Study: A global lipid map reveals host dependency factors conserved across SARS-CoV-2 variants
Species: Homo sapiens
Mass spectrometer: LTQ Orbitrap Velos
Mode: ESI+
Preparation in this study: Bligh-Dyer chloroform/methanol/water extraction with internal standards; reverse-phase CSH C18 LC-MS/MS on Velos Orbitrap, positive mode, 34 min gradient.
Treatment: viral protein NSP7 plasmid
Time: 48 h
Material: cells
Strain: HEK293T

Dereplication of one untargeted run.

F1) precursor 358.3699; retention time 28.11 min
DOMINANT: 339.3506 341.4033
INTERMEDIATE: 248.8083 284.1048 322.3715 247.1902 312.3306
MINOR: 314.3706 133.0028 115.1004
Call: Composition C22H48NO2+; not identified further.

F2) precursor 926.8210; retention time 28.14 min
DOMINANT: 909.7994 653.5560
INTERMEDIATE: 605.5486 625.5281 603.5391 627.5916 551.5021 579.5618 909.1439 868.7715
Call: Ion formula probably C59H108NO6+.
Peak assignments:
  603.5391 C39H71O4+
  653.5560 C43H73O4+
  909.7994 C59H105O6+ (NH3 lost)

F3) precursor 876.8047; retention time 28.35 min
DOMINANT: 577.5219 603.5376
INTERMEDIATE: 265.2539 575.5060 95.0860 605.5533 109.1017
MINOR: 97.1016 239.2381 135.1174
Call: Level 3: TG 52:2 | C55H102O6 | [M+NH4]+.
Peak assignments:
  95.0860 C7H11+
  97.1016 C7H13+
  109.1017 C8H13+
  135.1174 C10H15+
  239.2381 C16H31O+
  265.2539 C18H33O+
  575.5060 C37H67O4+
  577.5219 C37H69O4+
  603.5376 C39H71O4+
  605.5533 C39H73O4+

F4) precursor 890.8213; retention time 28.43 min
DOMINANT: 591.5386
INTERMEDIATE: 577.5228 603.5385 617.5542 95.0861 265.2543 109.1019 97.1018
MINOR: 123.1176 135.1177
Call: Lipid: TG 53:2 (C56H104O6, [M+NH4]+). Only the total of carbons and double bonds is known.
Peak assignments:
  95.0861 C7H11+
  97.1018 C7H13+
  109.1019 C8H13+
  123.1176 C9H15+
  135.1177 C10H15+
  265.2543 C18H33O+
  577.5228 C37H69O4+
  591.5386 C38H71O4+
  603.5385 C39H71O4+
  617.5542 C40H73O4+

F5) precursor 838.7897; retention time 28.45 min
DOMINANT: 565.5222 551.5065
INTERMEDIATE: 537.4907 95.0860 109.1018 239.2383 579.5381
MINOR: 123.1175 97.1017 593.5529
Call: Lipid: TG 49:0 (C52H100O6, [M+NH4]+).
Peak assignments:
  95.0860 C7H11+
  97.1017 C7H13+
  109.1018 C8H13+
  123.1175 C9H15+
  239.2383 C16H31O+
  537.4907 C34H65O4+
  551.5065 C35H67O4+
  565.5222 C36H69O4+
  579.5381 C37H71O4+
  593.5529 C38H73O4+

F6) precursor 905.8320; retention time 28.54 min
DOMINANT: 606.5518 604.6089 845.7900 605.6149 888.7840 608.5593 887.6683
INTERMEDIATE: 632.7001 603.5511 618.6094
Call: Composition C56H109N2O6+; not identified further. This ion alone may not settle the call.
Peak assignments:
  603.5511 C38H71N2O3+
  606.5518 C38H72NO4+
  845.7900 C54H103NO5+•

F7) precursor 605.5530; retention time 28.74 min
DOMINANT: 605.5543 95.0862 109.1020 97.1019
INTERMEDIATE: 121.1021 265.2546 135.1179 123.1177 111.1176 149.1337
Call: Composition C39H73O4+; not identified further. Class: Glycerolipids.
Peak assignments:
  95.0862 C7H11+
  97.1019 C7H13+
  109.1020 C8H13+
  111.1176 C8H15+
  121.1021 C9H13+
  123.1177 C9H15+
  135.1179 C10H15+
  149.1337 C11H17+
  265.2546 C18H33O+
  605.5543 precursor

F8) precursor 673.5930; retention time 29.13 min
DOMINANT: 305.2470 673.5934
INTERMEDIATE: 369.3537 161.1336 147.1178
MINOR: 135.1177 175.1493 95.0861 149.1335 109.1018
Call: Ion C45H78NaO2+, likely [M+Na]+ of C45H78O2; structure open. Class: Steroids and steroid derivatives.
Peak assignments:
  95.0861 C7H11+
  109.1018 C8H13+
  135.1177 C10H15+
  147.1178 C11H15+
  149.1335 C11H17+
  161.1336 C12H17+
  175.1493 C13H19+
  305.2470 C18H34NaO2+
  369.3537 C27H45+
  673.5934 precursor

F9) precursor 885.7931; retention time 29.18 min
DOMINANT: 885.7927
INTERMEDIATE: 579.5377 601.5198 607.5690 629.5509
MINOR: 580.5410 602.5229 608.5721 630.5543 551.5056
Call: Ion C55H106NaO6+, likely [M+Na]+ of C55H106O6; structure open. Class: Glycerolipids.
Peak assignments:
  601.5198 C37H70NaO4+
  629.5509 C39H74NaO4+
  885.7927 precursor

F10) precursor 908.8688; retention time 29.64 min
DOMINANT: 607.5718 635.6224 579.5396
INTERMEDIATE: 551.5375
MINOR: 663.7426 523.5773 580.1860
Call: Composition C57H114NO6+; not identified further. Class: Glycerolipids.
Peak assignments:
  579.5396 C37H71O4+
  607.5718 C39H75O4+
  663.7426 C46H95O+

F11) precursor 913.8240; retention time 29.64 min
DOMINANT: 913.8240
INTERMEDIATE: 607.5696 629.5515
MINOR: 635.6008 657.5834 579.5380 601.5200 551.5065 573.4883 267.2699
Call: Ion C57H110NaO6+, likely [M+Na]+ of C57H110O6; structure open. Class: Glycerolipids.
Peak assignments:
  267.2699 C18H35O+
  573.4883 C35H66NaO4+
  601.5200 C37H70NaO4+
  629.5515 C39H74NaO4+
  657.5834 C41H78NaO4+
  913.8240 precursor

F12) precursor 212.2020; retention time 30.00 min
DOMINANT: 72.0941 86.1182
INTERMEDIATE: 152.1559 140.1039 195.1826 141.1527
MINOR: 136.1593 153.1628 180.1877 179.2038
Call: Composition C13H26NO+; not identified further.

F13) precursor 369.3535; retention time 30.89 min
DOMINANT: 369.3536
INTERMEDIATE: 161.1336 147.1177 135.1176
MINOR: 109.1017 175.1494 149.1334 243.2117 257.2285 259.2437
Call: Composition C27H45+; not identified further. Class: Steroids and steroid derivatives.
Peak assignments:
  109.1017 C8H13+
  135.1176 C10H15+
  147.1177 C11H15+
  149.1334 C11H17+
  161.1336 C12H17+
  175.1494 C13H19+
  243.2117 C18H27+
  257.2285 C19H29+
  259.2437 C19H31+
  369.3536 precursor
